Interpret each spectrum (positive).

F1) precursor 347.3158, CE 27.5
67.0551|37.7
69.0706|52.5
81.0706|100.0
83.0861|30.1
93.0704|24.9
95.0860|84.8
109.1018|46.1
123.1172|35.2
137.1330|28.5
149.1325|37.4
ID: C20H43O4+; most likely C20H42O4 as [M+H]+. No structure assigned.
Peak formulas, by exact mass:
  67.0551: C5H7+
  69.0706: C5H9+
  81.0706: C6H9+
  83.0861: C6H11+
  93.0704: C7H9+
  95.0860: C7H11+
  109.1018: C8H13+
  123.1172: C9H15+
  137.1330: C10H17+
  149.1325: C11H17+

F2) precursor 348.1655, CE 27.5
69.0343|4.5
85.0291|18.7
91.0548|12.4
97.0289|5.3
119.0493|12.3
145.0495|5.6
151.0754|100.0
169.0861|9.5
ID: Level 3: C15H22O8 | [M+NH4]+ | Homovanillyl alcohol 4-O-glucoside or isomer | COc1cc(CCO)ccc1OC1OC(CO)C(O)C(O)C1O. Compound class: Organooxygen compounds.
Peak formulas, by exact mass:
  85.0291: C4H5O2+
  91.0548: C7H7+
  119.0493: C8H7O+
  145.0495: C6H9O4+
  151.0754: C9H11O2+
  169.0861: C9H13O3+

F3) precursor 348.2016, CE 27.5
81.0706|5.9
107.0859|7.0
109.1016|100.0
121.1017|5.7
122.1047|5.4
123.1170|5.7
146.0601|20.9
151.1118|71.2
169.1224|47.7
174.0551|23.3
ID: Ion formula C16H30NO7+; adduct and structure open.
Peak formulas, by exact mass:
  81.0706: C6H9+
  107.0859: C8H11+
  109.1016: C8H13+
  121.1017: C9H13+
  123.1170: C9H15+
  151.1118: C10H15O+
  169.1224: C10H17O2+
  174.0551: C10H8NO2+

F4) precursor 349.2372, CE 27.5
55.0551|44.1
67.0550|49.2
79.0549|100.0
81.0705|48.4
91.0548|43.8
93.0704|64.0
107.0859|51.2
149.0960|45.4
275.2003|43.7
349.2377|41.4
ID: Ion formula C21H33O4+; adduct and structure open.
Peak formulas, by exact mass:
  55.0551: C4H7+
  67.0550: C5H7+
  79.0549: C6H7+
  81.0705: C6H9+
  91.0548: C7H7+
  93.0704: C7H9+
  107.0859: C8H11+
  149.0960: C10H13O+
  275.2003: C18H27O2+ (C3H6O2 lost)
  349.2377: precursor
Chance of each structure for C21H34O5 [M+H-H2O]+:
  CCC=CCC1C(=O)C=CC1CCCCCCCC(=O)OCC(O)CO, p=38%
  not listed, p=62%

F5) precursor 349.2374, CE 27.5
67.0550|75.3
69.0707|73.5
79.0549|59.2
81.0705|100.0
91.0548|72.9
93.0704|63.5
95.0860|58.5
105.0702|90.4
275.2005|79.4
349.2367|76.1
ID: Ion formula C21H33O4+; adduct and structure open.
Peak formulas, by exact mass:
  67.0550: C5H7+
  69.0707: C5H9+
  79.0549: C6H7+
  81.0705: C6H9+
  91.0548: C7H7+
  93.0704: C7H9+
  95.0860: C7H11+
  105.0702: C8H9+
  275.2005: C18H27O2+ (C3H6O2 lost)
  349.2367: precursor
Chance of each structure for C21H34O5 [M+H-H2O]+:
  CCC=CCC1C(=O)C=CC1CCCCCCCC(=O)OCC(O)CO, p=38%
  not listed, p=62%

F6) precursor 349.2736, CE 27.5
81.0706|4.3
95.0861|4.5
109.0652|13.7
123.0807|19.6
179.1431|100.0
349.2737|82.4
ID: Ion formula C22H37O3+; adduct and structure open. Likely class: Fatty Acyls.
Peak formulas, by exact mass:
  81.0706: C6H9+
  95.0861: C7H11+
  109.0652: C7H9O+
  123.0807: C8H11O+
  179.1431: C12H19O+
  349.2737: precursor

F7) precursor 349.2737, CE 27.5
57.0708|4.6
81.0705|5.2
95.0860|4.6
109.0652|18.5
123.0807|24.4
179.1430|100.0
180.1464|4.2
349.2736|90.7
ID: Ion formula C22H37O3+; adduct and structure open. Likely class: Fatty Acyls.
Peak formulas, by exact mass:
  57.0708: C4H9+
  81.0705: C6H9+
  95.0860: C7H11+
  109.0652: C7H9O+
  123.0807: C8H11O+
  179.1430: C12H19O+
  349.2736: precursor

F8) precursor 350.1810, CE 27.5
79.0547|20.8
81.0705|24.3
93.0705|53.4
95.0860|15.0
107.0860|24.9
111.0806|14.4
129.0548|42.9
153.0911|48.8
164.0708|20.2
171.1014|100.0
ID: Ion formula C15H28NO8+; adduct and structure open.
Peak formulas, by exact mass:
  79.0547: C6H7+
  81.0705: C6H9+
  93.0705: C7H9+
  95.0860: C7H11+
  107.0860: C8H11+
  111.0806: C7H11O+
  129.0548: C6H9O3+
  153.0911: C9H13O2+
  164.0708: C9H10NO2+
  171.1014: C9H15O3+
